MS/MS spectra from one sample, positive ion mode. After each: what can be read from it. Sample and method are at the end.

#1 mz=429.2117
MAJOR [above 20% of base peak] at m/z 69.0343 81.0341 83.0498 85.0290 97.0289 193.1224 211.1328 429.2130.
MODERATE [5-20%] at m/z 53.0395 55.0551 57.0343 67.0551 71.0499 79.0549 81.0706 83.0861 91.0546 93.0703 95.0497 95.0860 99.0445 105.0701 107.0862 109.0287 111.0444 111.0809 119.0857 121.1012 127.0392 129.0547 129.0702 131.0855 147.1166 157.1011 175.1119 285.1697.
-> Composition C21H33O9+; not identified further. CE 27.5.
Fragment ions: 53.0395 = C4H5+; 55.0551 = C4H7+; 57.0343 = C3H5O+; 67.0551 = C5H7+; 69.0343 = C4H5O+; 71.0499 = C4H7O+; 79.0549 = C6H7+; 81.0341 = C5H5O+; 81.0706 = C6H9+; 83.0498 = C5H7O+; 83.0861 = C6H11+; 85.0290 = C4H5O2+; 91.0546 = C7H7+; 93.0703 = C7H9+; 95.0497 = C6H7O+; 95.0860 = C7H11+; 97.0289 = C5H5O2+; 99.0445 = C5H7O2+; 105.0701 = C8H9+; 107.0862 = C8H11+; 109.0287 = C6H5O2+; 111.0444 = C6H7O2+; 111.0809 = C7H11O+; 119.0857 = C9H11+; 121.1012 = C9H13+; 127.0392 = C6H7O3+; 129.0547 = C6H9O3+; 129.0702 = C10H9+; 131.0855 = C10H11+; 147.1166 = C11H15+; 157.1011 = C12H13+; 175.1119 = C12H15O+; 193.1224 = C12H17O2+; 211.1328 = C12H19O3+; 285.1697 = C15H25O5+; 429.2130 = C21H33O9+ precursor

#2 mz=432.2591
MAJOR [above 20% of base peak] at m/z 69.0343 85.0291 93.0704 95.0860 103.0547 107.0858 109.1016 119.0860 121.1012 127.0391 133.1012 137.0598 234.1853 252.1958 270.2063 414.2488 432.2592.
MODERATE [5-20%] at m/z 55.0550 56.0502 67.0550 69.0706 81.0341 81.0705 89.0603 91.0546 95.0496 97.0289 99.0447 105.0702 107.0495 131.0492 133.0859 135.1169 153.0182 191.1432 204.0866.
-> Composition C21H38NO8+; not identified further. CE 27.5.
Fragment ions: 55.0550 = C4H7+; 56.0502 = C3H6N+; 67.0550 = C5H7+; 69.0343 = C4H5O+; 69.0706 = C5H9+; 81.0341 = C5H5O+; 81.0705 = C6H9+; 85.0291 = C4H5O2+; 89.0603 = C4H9O2+; 91.0546 = C7H7+; 93.0704 = C7H9+; 95.0496 = C6H7O+; 95.0860 = C7H11+; 97.0289 = C5H5O2+; 99.0447 = C5H7O2+; 103.0547 = C8H7+; 105.0702 = C8H9+; 107.0495 = C7H7O+; 107.0858 = C8H11+; 109.1016 = C8H13+; 119.0860 = C9H11+; 121.1012 = C9H13+; 127.0391 = C6H7O3+; 131.0492 = C9H7O+; 133.0859 = C6H13O3+; 133.1012 = C10H13+; 135.1169 = C10H15+; 137.0598 = C8H9O2+; 153.0182 = C7H5O4+; 191.1432 = C13H19O+; 204.0866 = C8H14NO5+; 234.1853 = C15H24NO+; 252.1958 = C15H26NO2+; 270.2063 = C15H28NO3+; 414.2488 = C21H36NO7+ (H2O lost); 432.2592 = C21H38NO8+ precursor

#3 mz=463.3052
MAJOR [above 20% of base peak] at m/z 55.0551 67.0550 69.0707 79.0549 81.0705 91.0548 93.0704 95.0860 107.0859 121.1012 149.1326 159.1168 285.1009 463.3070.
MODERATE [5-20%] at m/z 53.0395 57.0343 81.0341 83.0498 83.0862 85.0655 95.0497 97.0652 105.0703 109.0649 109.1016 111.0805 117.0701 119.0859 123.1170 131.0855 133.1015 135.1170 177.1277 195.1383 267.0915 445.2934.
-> Composition C27H43O6+; not identified further. CE 27.5.
Fragment ions: 53.0395 = C4H5+; 55.0551 = C4H7+; 57.0343 = C3H5O+; 67.0550 = C5H7+; 69.0707 = C5H9+; 79.0549 = C6H7+; 81.0341 = C5H5O+; 81.0705 = C6H9+; 83.0498 = C5H7O+; 83.0862 = C6H11+; 85.0655 = C5H9O+; 91.0548 = C7H7+; 93.0704 = C7H9+; 95.0497 = C6H7O+; 95.0860 = C7H11+; 97.0652 = C6H9O+; 105.0703 = C8H9+; 107.0859 = C8H11+; 109.0649 = C7H9O+; 109.1016 = C8H13+; 111.0805 = C7H11O+; 117.0701 = C9H9+; 119.0859 = C9H11+; 121.1012 = C9H13+; 123.1170 = C9H15+; 131.0855 = C10H11+; 133.1015 = C10H13+; 135.1170 = C10H15+; 149.1326 = C11H17+; 159.1168 = C12H15+; 177.1277 = C12H17O+; 195.1383 = C12H19O2+; 463.3070 = C27H43O6+ precursor

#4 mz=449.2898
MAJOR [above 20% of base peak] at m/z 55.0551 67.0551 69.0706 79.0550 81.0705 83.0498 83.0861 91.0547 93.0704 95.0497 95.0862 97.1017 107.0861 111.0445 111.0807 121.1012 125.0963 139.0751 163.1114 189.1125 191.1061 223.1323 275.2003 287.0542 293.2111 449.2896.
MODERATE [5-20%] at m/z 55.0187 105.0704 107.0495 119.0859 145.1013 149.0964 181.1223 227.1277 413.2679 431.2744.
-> Composition C26H41O6+; not identified further. CE 27.5.
Fragment ions: 55.0187 = C3H3O+; 55.0551 = C4H7+; 67.0551 = C5H7+; 69.0706 = C5H9+; 79.0550 = C6H7+; 81.0705 = C6H9+; 83.0498 = C5H7O+; 83.0861 = C6H11+; 91.0547 = C7H7+; 93.0704 = C7H9+; 95.0497 = C6H7O+; 95.0862 = C7H11+; 97.1017 = C7H13+; 105.0704 = C8H9+; 107.0495 = C7H7O+; 107.0861 = C8H11+; 111.0445 = C6H7O2+; 111.0807 = C7H11O+; 119.0859 = C9H11+; 121.1012 = C9H13+; 125.0963 = C8H13O+; 139.0751 = C8H11O2+; 145.1013 = C11H13+; 149.0964 = C10H13O+; 163.1114 = C11H15O+; 181.1223 = C11H17O2+; 189.1125 = C9H17O4+; 191.1061 = C12H15O2+; 223.1323 = C13H19O3+; 227.1277 = C12H19O4+; 275.2003 = C18H27O2+; 293.2111 = C18H29O3+; 413.2679 = C26H37O4+ (2 H2O lost); 449.2896 = C26H41O6+ precursor

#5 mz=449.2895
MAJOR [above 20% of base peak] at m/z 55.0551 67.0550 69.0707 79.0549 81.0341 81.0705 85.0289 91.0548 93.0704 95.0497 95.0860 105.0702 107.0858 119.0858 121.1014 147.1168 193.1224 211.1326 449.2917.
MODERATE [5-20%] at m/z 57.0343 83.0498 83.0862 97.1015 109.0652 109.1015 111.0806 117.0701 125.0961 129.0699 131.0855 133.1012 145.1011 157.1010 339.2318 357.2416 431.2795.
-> Composition C26H41O6+; not identified further. CE 27.5.
Fragment ions: 55.0551 = C4H7+; 57.0343 = C3H5O+; 67.0550 = C5H7+; 69.0707 = C5H9+; 79.0549 = C6H7+; 81.0341 = C5H5O+; 81.0705 = C6H9+; 83.0498 = C5H7O+; 83.0862 = C6H11+; 85.0289 = C4H5O2+; 91.0548 = C7H7+; 93.0704 = C7H9+; 95.0497 = C6H7O+; 95.0860 = C7H11+; 97.1015 = C7H13+; 105.0702 = C8H9+; 107.0858 = C8H11+; 109.0652 = C7H9O+; 109.1015 = C8H13+; 111.0806 = C7H11O+; 117.0701 = C9H9+; 119.0858 = C9H11+; 121.1014 = C9H13+; 125.0961 = C8H13O+; 129.0699 = C10H9+; 131.0855 = C10H11+; 133.1012 = C10H13+; 145.1011 = C11H13+; 147.1168 = C11H15+; 157.1010 = C12H13+; 193.1224 = C12H17O2+; 211.1326 = C12H19O3+; 339.2318 = C23H31O2+; 431.2795 = C26H39O5+ (H2O lost); 449.2917 = C26H41O6+ precursor

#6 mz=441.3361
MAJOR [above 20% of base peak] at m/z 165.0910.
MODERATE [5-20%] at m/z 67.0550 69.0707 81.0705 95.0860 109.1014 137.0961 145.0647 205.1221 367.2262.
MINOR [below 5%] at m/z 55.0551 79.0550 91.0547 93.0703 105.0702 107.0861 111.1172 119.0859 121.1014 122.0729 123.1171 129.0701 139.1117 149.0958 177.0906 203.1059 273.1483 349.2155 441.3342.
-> Composition C29H45O3+; not identified further. CE 27.5.
Fragment ions: 67.0550 = C5H7+; 69.0707 = C5H9+; 81.0705 = C6H9+; 93.0703 = C7H9+; 95.0860 = C7H11+; 109.1014 = C8H13+; 119.0859 = C9H11+; 137.0961 = C9H13O+; 145.0647 = C10H9O+; 165.0910 = C10H13O2+; 205.1221 = C13H17O2+; 273.1483 = C17H21O3+; 441.3342 = C29H45O3+ precursor
Chance of each structure for C29H44O3 [M+H]+: 13'-hydroxy-alpha-tocotrienol, CC(=CCCC(C)=CCCC(C)=CCCC1(C)CCc2c(C)c(O)c(C)c(C)c2O1)CO, p=23%; CC(C)=CCC(=O)C(C)CCCC(C)=CCCC1(C)CCc2c(C)c(O)c(C)c(C)c2O1 (in silico), p=9%; CC(C)=CCCC(C)=CCCC(C)=CCCC1(C)CCc2c(C)c(OO)c(C)c(C)c2O1, p=4%; CC(=CCCC(C)=CCCC(C)CCc1c(C)c(O)c(C)c(C)c1O)CCC=C1COC1, p=3%; something else, p=61%

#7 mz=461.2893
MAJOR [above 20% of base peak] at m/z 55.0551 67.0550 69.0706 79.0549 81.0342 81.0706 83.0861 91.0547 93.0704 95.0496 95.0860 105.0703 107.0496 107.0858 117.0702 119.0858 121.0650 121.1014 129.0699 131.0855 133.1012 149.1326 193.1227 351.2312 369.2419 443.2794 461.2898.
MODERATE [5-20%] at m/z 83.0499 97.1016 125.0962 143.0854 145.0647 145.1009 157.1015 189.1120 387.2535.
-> Composition C27H41O6+; not identified further. CE 27.5.
Fragment ions: 55.0551 = C4H7+; 67.0550 = C5H7+; 69.0706 = C5H9+; 79.0549 = C6H7+; 81.0342 = C5H5O+; 81.0706 = C6H9+; 83.0499 = C5H7O+; 83.0861 = C6H11+; 91.0547 = C7H7+; 93.0704 = C7H9+; 95.0496 = C6H7O+; 95.0860 = C7H11+; 97.1016 = C7H13+; 105.0703 = C8H9+; 107.0496 = C7H7O+; 107.0858 = C8H11+; 117.0702 = C9H9+; 119.0858 = C9H11+; 121.0650 = C8H9O+; 121.1014 = C9H13+; 125.0962 = C8H13O+; 129.0699 = C10H9+; 131.0855 = C10H11+; 133.1012 = C10H13+; 143.0854 = C11H11+; 145.0647 = C10H9O+; 145.1009 = C11H13+; 149.1326 = C11H17+; 157.1015 = C12H13+; 189.1120 = C9H17O4+; 193.1227 = C12H17O2+; 351.2312 = C24H31O2+; 369.2419 = C24H33O3+ (C3H8O3 lost); 387.2535 = C24H35O4+ (C3H6O2 lost); 443.2794 = C27H39O5+ (H2O lost); 461.2898 = C27H41O6+ precursor

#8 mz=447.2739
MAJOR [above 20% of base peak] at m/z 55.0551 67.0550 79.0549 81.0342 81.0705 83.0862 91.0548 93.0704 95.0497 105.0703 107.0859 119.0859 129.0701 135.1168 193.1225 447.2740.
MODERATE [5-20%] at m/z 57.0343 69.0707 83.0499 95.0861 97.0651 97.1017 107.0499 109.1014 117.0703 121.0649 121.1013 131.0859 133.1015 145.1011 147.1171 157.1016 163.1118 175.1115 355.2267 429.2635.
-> Composition C26H39O6+; not identified further. CE 27.5.
Fragment ions: 55.0551 = C4H7+; 57.0343 = C3H5O+; 67.0550 = C5H7+; 69.0707 = C5H9+; 79.0549 = C6H7+; 81.0342 = C5H5O+; 81.0705 = C6H9+; 83.0499 = C5H7O+; 83.0862 = C6H11+; 91.0548 = C7H7+; 93.0704 = C7H9+; 95.0497 = C6H7O+; 95.0861 = C7H11+; 97.0651 = C6H9O+; 97.1017 = C7H13+; 105.0703 = C8H9+; 107.0499 = C7H7O+; 107.0859 = C8H11+; 109.1014 = C8H13+; 117.0703 = C9H9+; 119.0859 = C9H11+; 121.0649 = C8H9O+; 121.1013 = C9H13+; 129.0701 = C10H9+; 131.0859 = C10H11+; 133.1015 = C10H13+; 135.1168 = C10H15+; 145.1011 = C11H13+; 147.1171 = C11H15+; 157.1016 = C12H13+; 163.1118 = C11H15O+; 175.1115 = C12H15O+; 193.1225 = C12H17O2+; 355.2267 = C23H31O3+ (C3H8O3 lost); 429.2635 = C26H37O5+ (H2O lost); 447.2740 = C26H39O6+ precursor

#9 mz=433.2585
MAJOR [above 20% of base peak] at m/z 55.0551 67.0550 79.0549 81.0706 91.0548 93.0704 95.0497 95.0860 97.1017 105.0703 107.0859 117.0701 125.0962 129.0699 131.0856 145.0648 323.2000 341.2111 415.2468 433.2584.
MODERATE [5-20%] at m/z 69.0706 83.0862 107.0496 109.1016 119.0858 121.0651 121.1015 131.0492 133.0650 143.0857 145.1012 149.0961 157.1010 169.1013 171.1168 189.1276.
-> Composition C25H37O6+; not identified further. CE 27.5.
Fragment ions: 55.0551 = C4H7+; 67.0550 = C5H7+; 69.0706 = C5H9+; 79.0549 = C6H7+; 81.0706 = C6H9+; 83.0862 = C6H11+; 91.0548 = C7H7+; 93.0704 = C7H9+; 95.0497 = C6H7O+; 95.0860 = C7H11+; 97.1017 = C7H13+; 105.0703 = C8H9+; 107.0496 = C7H7O+; 107.0859 = C8H11+; 109.1016 = C8H13+; 117.0701 = C9H9+; 119.0858 = C9H11+; 121.0651 = C8H9O+; 121.1015 = C9H13+; 125.0962 = C8H13O+; 129.0699 = C10H9+; 131.0492 = C9H7O+; 131.0856 = C10H11+; 133.0650 = C9H9O+; 143.0857 = C11H11+; 145.0648 = C10H9O+; 145.1012 = C11H13+; 149.0961 = C10H13O+; 157.1010 = C12H13+; 169.1013 = C13H13+; 171.1168 = C13H15+; 189.1276 = C13H17O+; 323.2000 = C22H27O2+; 341.2111 = C22H29O3+ (C3H8O3 lost); 433.2584 = C25H37O6+ precursor

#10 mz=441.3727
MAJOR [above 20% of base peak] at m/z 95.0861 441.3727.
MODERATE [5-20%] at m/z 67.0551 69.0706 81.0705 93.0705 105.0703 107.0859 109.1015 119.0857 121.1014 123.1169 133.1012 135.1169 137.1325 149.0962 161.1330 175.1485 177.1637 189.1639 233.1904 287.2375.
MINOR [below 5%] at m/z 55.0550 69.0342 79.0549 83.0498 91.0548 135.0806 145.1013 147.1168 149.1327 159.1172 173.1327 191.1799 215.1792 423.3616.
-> C30H49O2+; most likely C30H48O2 as [M+H]+. No structure assigned. CE 27.5.
Fragment ions: 55.0550 = C4H7+; 67.0551 = C5H7+; 69.0342 = C4H5O+; 69.0706 = C5H9+; 79.0549 = C6H7+; 81.0705 = C6H9+; 83.0498 = C5H7O+; 91.0548 = C7H7+; 93.0705 = C7H9+; 95.0861 = C7H11+; 105.0703 = C8H9+; 107.0859 = C8H11+; 109.1015 = C8H13+; 119.0857 = C9H11+; 121.1014 = C9H13+; 123.1169 = C9H15+; 133.1012 = C10H13+; 135.0806 = C9H11O+; 135.1169 = C10H15+; 137.1325 = C10H17+; 145.1013 = C11H13+; 147.1168 = C11H15+; 149.0962 = C10H13O+; 149.1327 = C11H17+; 159.1172 = C12H15+; 161.1330 = C12H17+; 173.1327 = C13H17+; 175.1485 = C13H19+; 177.1637 = C13H21+; 189.1639 = C14H21+; 191.1799 = C14H23+; 215.1792 = C16H23+; 233.1904 = C16H25O+; 287.2375 = C20H31O+; 423.3616 = C30H47O+ (H2O lost); 441.3727 = C30H49O2+ precursor
Chance of each structure: Soyaspongenol C, CC1(C)C=CC2(C)CCC3(C)C(=CCC4C5(C)CCC(O)C(C)(CO)C5CCC43C)C2C1 as [M+H]+, p=28%; soyasapogenol B, CC1(C)CC(O)C2(C)CCC3(C)C(=CCC4C5(C)CCC(O)C(C)(CO)C5CCC43C)C2C1 as [M+H-H2O]+, p=8%; CC1C(=O)CCC2C1(C)CCC1C2(C)CCC2(C)C3CC(C)(CO)CCC3(CO)CCC12C as [M+H-H2O]+, p=3%; something else, p=61%

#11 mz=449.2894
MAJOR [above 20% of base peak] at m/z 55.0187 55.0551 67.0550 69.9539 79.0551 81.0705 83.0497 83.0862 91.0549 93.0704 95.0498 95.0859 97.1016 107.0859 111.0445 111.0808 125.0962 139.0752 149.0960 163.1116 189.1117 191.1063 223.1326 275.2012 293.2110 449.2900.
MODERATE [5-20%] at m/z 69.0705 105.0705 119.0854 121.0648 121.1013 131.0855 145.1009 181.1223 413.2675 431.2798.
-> Composition C26H41O6+; not identified further. CE 27.5.
Fragment ions: 55.0187 = C3H3O+; 55.0551 = C4H7+; 67.0550 = C5H7+; 69.0705 = C5H9+; 79.0551 = C6H7+; 81.0705 = C6H9+; 83.0497 = C5H7O+; 83.0862 = C6H11+; 91.0549 = C7H7+; 93.0704 = C7H9+; 95.0498 = C6H7O+; 95.0859 = C7H11+; 97.1016 = C7H13+; 105.0705 = C8H9+; 107.0859 = C8H11+; 111.0445 = C6H7O2+; 111.0808 = C7H11O+; 119.0854 = C9H11+; 121.0648 = C8H9O+; 121.1013 = C9H13+; 125.0962 = C8H13O+; 131.0855 = C10H11+; 139.0752 = C8H11O2+; 145.1009 = C11H13+; 149.0960 = C10H13O+; 163.1116 = C11H15O+; 181.1223 = C11H17O2+; 189.1117 = C9H17O4+; 191.1063 = C12H15O2+; 223.1326 = C13H19O3+; 275.2012 = C18H27O2+; 293.2110 = C18H29O3+; 431.2798 = C26H39O5+ (H2O lost); 449.2900 = C26H41O6+ precursor

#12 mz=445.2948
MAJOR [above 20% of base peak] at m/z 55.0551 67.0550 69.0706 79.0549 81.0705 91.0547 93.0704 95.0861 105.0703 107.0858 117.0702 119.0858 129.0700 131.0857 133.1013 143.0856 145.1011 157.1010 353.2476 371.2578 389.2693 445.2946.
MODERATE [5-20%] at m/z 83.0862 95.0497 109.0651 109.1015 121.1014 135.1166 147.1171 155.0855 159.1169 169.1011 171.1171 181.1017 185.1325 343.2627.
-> Composition C27H41O5+; not identified further. CE 27.5.
Fragment ions: 55.0551 = C4H7+; 67.0550 = C5H7+; 69.0706 = C5H9+; 79.0549 = C6H7+; 81.0705 = C6H9+; 83.0862 = C6H11+; 91.0547 = C7H7+; 93.0704 = C7H9+; 95.0497 = C6H7O+; 95.0861 = C7H11+; 105.0703 = C8H9+; 107.0858 = C8H11+; 109.0651 = C7H9O+; 109.1015 = C8H13+; 117.0702 = C9H9+; 119.0858 = C9H11+; 121.1014 = C9H13+; 129.0700 = C10H9+; 131.0857 = C10H11+; 133.1013 = C10H13+; 135.1166 = C10H15+; 143.0856 = C11H11+; 145.1011 = C11H13+; 147.1171 = C11H15+; 155.0855 = C12H11+; 157.1010 = C12H13+; 159.1169 = C12H15+; 169.1011 = C13H13+; 171.1171 = C13H15+; 181.1017 = C14H13+; 185.1325 = C14H17+; 343.2627 = C23H35O2+; 353.2476 = C24H33O2+ (C3H8O3 lost); 371.2578 = C24H35O3+ (C3H6O2 lost); 389.2693 = C24H37O4+ (C3H4O lost); 445.2946 = C27H41O5+ precursor

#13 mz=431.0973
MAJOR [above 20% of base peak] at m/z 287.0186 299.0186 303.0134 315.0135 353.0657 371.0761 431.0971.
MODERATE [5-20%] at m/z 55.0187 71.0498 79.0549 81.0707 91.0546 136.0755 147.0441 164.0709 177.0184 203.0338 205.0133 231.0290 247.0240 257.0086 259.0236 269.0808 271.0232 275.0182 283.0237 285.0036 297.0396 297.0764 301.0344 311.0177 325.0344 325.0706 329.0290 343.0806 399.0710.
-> Composition C21H19O10+; not identified further. CE 27.5.
Fragment ions: 55.0187 = C3H3O+; 71.0498 = C4H7O+; 79.0549 = C6H7+; 81.0707 = C6H9+; 91.0546 = C7H7+; 147.0441 = C9H7O2+; 177.0184 = C9H5O4+; 203.0338 = C11H7O4+; 231.0290 = C12H7O5+; 247.0240 = C12H7O6+; 259.0236 = C13H7O6+; 269.0808 = C16H13O4+; 275.0182 = C13H7O7+; 297.0396 = C16H9O6+; 297.0764 = C17H13O5+; 301.0344 = C15H9O7+; 325.0344 = C17H9O7+; 325.0706 = C18H13O6+; 329.0290 = C16H9O8+; 343.0806 = C18H15O7+ (C3H4O3 lost); 353.0657 = C19H13O7+ (C2H6O3 lost); 371.0761 = C19H15O8+ (C2H4O2 lost); 399.0710 = C20H15O9+ (CH4O lost); 431.0971 = C21H19O10+ precursor

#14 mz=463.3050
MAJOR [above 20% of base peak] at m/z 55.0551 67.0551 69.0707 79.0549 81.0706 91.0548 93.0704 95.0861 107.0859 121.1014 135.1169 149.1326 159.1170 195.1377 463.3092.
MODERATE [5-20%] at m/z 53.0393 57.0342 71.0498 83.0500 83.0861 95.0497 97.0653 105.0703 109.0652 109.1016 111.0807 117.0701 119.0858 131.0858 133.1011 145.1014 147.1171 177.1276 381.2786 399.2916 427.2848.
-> Composition C27H43O6+; not identified further. CE 27.5.
Fragment ions: 53.0393 = C4H5+; 55.0551 = C4H7+; 57.0342 = C3H5O+; 67.0551 = C5H7+; 69.0707 = C5H9+; 71.0498 = C4H7O+; 79.0549 = C6H7+; 81.0706 = C6H9+; 83.0500 = C5H7O+; 83.0861 = C6H11+; 91.0548 = C7H7+; 93.0704 = C7H9+; 95.0497 = C6H7O+; 95.0861 = C7H11+; 97.0653 = C6H9O+; 105.0703 = C8H9+; 107.0859 = C8H11+; 109.0652 = C7H9O+; 109.1016 = C8H13+; 111.0807 = C7H11O+; 117.0701 = C9H9+; 119.0858 = C9H11+; 121.1014 = C9H13+; 131.0858 = C10H11+; 133.1011 = C10H13+; 135.1169 = C10H15+; 145.1014 = C11H13+; 147.1171 = C11H15+; 149.1326 = C11H17+; 159.1170 = C12H15+; 177.1276 = C12H17O+; 195.1377 = C12H19O2+; 381.2786 = C26H37O2+ (CH6O4 lost); 427.2848 = C27H39O4+ (2 H2O lost); 463.3092 = C27H43O6+ precursor

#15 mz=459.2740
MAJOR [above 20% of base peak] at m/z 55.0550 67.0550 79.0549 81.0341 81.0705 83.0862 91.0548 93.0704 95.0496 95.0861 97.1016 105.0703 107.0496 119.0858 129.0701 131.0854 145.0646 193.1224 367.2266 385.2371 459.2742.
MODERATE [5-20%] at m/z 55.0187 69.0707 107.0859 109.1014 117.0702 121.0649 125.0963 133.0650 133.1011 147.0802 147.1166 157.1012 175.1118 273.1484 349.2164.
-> Composition C27H39O6+; not identified further. CE 27.5.
Fragment ions: 55.0187 = C3H3O+; 55.0550 = C4H7+; 67.0550 = C5H7+; 69.0707 = C5H9+; 79.0549 = C6H7+; 81.0341 = C5H5O+; 81.0705 = C6H9+; 83.0862 = C6H11+; 91.0548 = C7H7+; 93.0704 = C7H9+; 95.0496 = C6H7O+; 95.0861 = C7H11+; 97.1016 = C7H13+; 105.0703 = C8H9+; 107.0496 = C7H7O+; 107.0859 = C8H11+; 109.1014 = C8H13+; 117.0702 = C9H9+; 119.0858 = C9H11+; 121.0649 = C8H9O+; 125.0963 = C8H13O+; 129.0701 = C10H9+; 131.0854 = C10H11+; 133.0650 = C9H9O+; 133.1011 = C10H13+; 145.0646 = C10H9O+; 147.0802 = C10H11O+; 147.1166 = C11H15+; 157.1012 = C12H13+; 175.1118 = C12H15O+; 193.1224 = C12H17O2+; 273.1484 = C17H21O3+; 349.2164 = C24H29O2+; 367.2266 = C24H31O3+ (C3H8O3 lost); 385.2371 = C24H33O4+ (C3H6O2 lost); 459.2742 = C27H39O6+ precursor

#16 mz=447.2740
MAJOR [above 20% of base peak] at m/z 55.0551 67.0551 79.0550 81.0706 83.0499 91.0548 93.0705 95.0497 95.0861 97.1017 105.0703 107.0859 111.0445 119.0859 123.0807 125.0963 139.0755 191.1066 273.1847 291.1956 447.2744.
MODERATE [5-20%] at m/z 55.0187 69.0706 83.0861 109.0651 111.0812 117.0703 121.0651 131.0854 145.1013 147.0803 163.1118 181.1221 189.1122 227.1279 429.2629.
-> Composition C26H39O6+; not identified further. CE 27.5.
Fragment ions: 55.0187 = C3H3O+; 55.0551 = C4H7+; 67.0551 = C5H7+; 69.0706 = C5H9+; 79.0550 = C6H7+; 81.0706 = C6H9+; 83.0499 = C5H7O+; 83.0861 = C6H11+; 91.0548 = C7H7+; 93.0705 = C7H9+; 95.0497 = C6H7O+; 95.0861 = C7H11+; 97.1017 = C7H13+; 105.0703 = C8H9+; 107.0859 = C8H11+; 109.0651 = C7H9O+; 111.0445 = C6H7O2+; 111.0812 = C7H11O+; 117.0703 = C9H9+; 119.0859 = C9H11+; 121.0651 = C8H9O+; 123.0807 = C8H11O+; 125.0963 = C8H13O+; 131.0854 = C10H11+; 139.0755 = C8H11O2+; 145.1013 = C11H13+; 147.0803 = C10H11O+; 163.1118 = C11H15O+; 181.1221 = C11H17O2+; 189.1122 = C9H17O4+; 191.1066 = C12H15O2+; 227.1279 = C12H19O4+; 273.1847 = C18H25O2+; 291.1956 = C18H27O3+; 429.2629 = C26H37O5+ (H2O lost); 447.2744 = C26H39O6+ precursor

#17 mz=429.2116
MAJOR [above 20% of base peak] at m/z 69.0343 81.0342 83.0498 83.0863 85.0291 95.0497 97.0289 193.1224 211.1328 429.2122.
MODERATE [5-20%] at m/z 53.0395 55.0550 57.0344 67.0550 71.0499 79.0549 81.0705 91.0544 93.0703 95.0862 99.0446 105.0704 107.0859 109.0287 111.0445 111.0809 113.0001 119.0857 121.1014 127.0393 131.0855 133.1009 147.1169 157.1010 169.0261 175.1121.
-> Composition C21H33O9+; not identified further. CE 27.5.
Fragment ions: 53.0395 = C4H5+; 55.0550 = C4H7+; 57.0344 = C3H5O+; 67.0550 = C5H7+; 69.0343 = C4H5O+; 71.0499 = C4H7O+; 79.0549 = C6H7+; 81.0342 = C5H5O+; 81.0705 = C6H9+; 83.0498 = C5H7O+; 83.0863 = C6H11+; 85.0291 = C4H5O2+; 91.0544 = C7H7+; 93.0703 = C7H9+; 95.0497 = C6H7O+; 95.0862 = C7H11+; 97.0289 = C5H5O2+; 99.0446 = C5H7O2+; 105.0704 = C8H9+; 107.0859 = C8H11+; 109.0287 = C6H5O2+; 111.0445 = C6H7O2+; 111.0809 = C7H11O+; 119.0857 = C9H11+; 121.1014 = C9H13+; 127.0393 = C6H7O3+; 131.0855 = C10H11+; 133.1009 = C10H13+; 147.1169 = C11H15+; 157.1010 = C12H13+; 175.1121 = C12H15O+; 193.1224 = C12H17O2+; 211.1328 = C12H19O3+; 429.2122 = C21H33O9+ precursor

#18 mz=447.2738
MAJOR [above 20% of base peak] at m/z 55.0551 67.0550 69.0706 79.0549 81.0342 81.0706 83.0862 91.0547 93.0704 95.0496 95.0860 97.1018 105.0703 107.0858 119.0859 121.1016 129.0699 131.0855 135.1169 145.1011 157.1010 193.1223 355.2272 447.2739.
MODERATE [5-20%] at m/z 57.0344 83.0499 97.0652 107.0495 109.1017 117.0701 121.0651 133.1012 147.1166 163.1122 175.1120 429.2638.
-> Composition C26H39O6+; not identified further. CE 27.5.
Fragment ions: 55.0551 = C4H7+; 57.0344 = C3H5O+; 67.0550 = C5H7+; 69.0706 = C5H9+; 79.0549 = C6H7+; 81.0342 = C5H5O+; 81.0706 = C6H9+; 83.0499 = C5H7O+; 83.0862 = C6H11+; 91.0547 = C7H7+; 93.0704 = C7H9+; 95.0496 = C6H7O+; 95.0860 = C7H11+; 97.0652 = C6H9O+; 97.1018 = C7H13+; 105.0703 = C8H9+; 107.0495 = C7H7O+; 107.0858 = C8H11+; 109.1017 = C8H13+; 117.0701 = C9H9+; 119.0859 = C9H11+; 121.0651 = C8H9O+; 121.1016 = C9H13+; 129.0699 = C10H9+; 131.0855 = C10H11+; 133.1012 = C10H13+; 135.1169 = C10H15+; 145.1011 = C11H13+; 147.1166 = C11H15+; 157.1010 = C12H13+; 163.1122 = C11H15O+; 175.1120 = C12H15O+; 193.1223 = C12H17O2+; 355.2272 = C23H31O3+ (C3H8O3 lost); 429.2638 = C26H37O5+ (H2O lost); 447.2739 = C26H39O6+ precursor

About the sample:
Species named by the depositors: Triadica sebifera
Instrument: Q Exactive
Project: Reference metabolome of Triadica sebifera, several tissues, redundant spectra removed
